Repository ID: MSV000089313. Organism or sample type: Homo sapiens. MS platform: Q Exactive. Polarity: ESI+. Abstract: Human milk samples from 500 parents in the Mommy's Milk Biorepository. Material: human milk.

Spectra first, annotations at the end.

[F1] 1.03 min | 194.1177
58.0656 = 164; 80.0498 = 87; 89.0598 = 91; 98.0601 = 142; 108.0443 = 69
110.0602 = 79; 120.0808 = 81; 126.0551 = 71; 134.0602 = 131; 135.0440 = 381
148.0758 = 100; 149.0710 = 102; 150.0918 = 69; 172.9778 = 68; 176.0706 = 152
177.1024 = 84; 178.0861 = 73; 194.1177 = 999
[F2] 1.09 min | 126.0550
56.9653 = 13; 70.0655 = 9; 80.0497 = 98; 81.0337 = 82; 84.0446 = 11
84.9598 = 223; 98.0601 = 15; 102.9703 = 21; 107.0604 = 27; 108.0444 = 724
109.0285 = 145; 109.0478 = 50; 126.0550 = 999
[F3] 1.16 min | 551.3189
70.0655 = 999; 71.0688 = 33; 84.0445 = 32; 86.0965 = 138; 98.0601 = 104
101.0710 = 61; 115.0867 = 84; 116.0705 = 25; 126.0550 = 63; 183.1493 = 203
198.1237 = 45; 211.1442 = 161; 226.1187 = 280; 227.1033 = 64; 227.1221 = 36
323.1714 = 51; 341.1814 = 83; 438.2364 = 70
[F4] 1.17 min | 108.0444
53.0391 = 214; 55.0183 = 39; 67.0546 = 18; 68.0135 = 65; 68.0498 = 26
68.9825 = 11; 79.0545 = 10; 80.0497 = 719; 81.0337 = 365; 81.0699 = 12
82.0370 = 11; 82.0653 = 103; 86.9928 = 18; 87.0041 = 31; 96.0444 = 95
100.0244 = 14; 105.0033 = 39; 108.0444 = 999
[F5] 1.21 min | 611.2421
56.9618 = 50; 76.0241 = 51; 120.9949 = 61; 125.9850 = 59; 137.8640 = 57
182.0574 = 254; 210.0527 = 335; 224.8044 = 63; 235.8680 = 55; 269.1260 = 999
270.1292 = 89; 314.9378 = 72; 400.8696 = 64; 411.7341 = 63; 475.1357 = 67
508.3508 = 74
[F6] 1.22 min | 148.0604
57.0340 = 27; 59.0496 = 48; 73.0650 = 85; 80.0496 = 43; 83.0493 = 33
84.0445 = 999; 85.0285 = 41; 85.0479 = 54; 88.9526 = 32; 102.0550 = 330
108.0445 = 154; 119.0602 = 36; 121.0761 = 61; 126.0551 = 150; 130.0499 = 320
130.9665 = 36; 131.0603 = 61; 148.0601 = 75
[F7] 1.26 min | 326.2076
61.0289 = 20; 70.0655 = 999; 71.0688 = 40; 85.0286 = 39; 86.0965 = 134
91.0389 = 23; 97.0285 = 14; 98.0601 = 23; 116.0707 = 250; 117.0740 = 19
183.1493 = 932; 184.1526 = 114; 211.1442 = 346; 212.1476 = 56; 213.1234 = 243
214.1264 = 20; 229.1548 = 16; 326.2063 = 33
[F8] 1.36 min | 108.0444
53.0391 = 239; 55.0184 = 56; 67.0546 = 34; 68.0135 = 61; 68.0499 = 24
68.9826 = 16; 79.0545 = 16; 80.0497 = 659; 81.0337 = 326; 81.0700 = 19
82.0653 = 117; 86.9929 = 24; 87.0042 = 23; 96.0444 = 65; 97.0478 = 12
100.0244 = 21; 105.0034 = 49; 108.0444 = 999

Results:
F1 (194.1177): Main product ions: 135.0440 C8H7O2+, 98.0601 C5H8NO+, 58.0656 C3H8N+. The ion is C11H16NO2+. Confidence 0.99.
Ranked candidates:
(3-carboxyphenyl)methyl-trimethylazanium, C[N+](C)(C)Cc1cccc(C(=O)O)c1 as [M]+ (21%)
(4-carboxyphenyl)methyl-trimethylazanium, C[N+](C)(C)Cc1ccc(C(=O)O)cc1 as [M]+ (15%)
1,3-Benzodioxolylbutanamine, CCC(N)Cc1ccc2c(c1)OCO2 as [M+H]+ (8%)
C[N+](C)(C)Cc1ccc2c(c1)OCO2 as [M]+ (in silico) (3%)
other (53%)
F2 (126.0550): Fragments: 109.0285 C6H5O2+, 108.0444 C6H6NO+, 81.0337 C5H5O+, 80.0497 C5H6N+. Likely formula C6H7NO2 ([M+H]+, ion C6H8NO2+). Likely class: Phenols. Confidence 0.96.
Ranked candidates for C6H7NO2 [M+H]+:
4-aminobenzene-1,3-diol, Nc1ccc(O)cc1O (6%)
4-Aminocatechol, Nc1ccc(O)c(O)c1 (6%)
3-aminobenzene-1,2-diol, Nc1cccc(O)c1O (6%)
2-aminobenzene-1,3-diol, Nc1c(O)cccc1O (5%)
aminohydroquinone, Nc1cc(O)ccc1O (4%)
other (73%)
F3 (551.3189): Likely formula C26H42N6O7 ([M+H]+, ion C26H43N6O7+). Likely class: Polypeptides.
F4 (108.0444): The ion is C6H6NO+.
Ranked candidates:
3-amino-4-hydroxycyclohexa-2,5-dien-1-one, NC1=CC(=O)C=CC1O as [M+H-H2O]+ (9%)
Pyridine-3-carbaldehyde, O=Cc1cccnc1 as [M+H]+ (5%)
other (86%)
F5 (611.2421): Not annotated.
F6 (148.0604): glutamic acid, NC(CCC(=O)O)C(=O)O; C5H9NO4, [M+H]+. No standard was run. Likely class: Carboxylic acids and derivatives.
Ranked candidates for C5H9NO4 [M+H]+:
glutamic acid, NC(CCC(=O)O)C(=O)O (90%)
other (10%)
F7 (326.2076): Likely formula C16H27N3O4 ([M+H]+, ion C16H28N3O4+). Likely class: Carboxylic acids and derivatives.
Ranked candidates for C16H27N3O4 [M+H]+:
Pro-Leu-Pro, CC(C)CC(NC(=O)C1CCCN1)C(=O)N1CCCC1C(=O)O (21%)
Pro-Ile-Pro, CCC(C)C(NC(=O)C1CCCN1)C(=O)N1CCCC1C(=O)O (18%)
other (61%)
F8 (108.0444): Assigned ions: 81.0337 C5H5O+, 80.0497 C5H6N+, 68.0135 C3H2NO+, 55.0184 C3H3O+, 53.0391 C4H5+. The ion is C6H6NO+. Confidence 0.99.
Ranked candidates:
3-amino-4-hydroxycyclohexa-2,5-dien-1-one, NC1=CC(=O)C=CC1O as [M+H-H2O]+ (9%)
Pyridine-3-carbaldehyde, O=Cc1cccnc1 as [M+H]+ (5%)
other (86%)
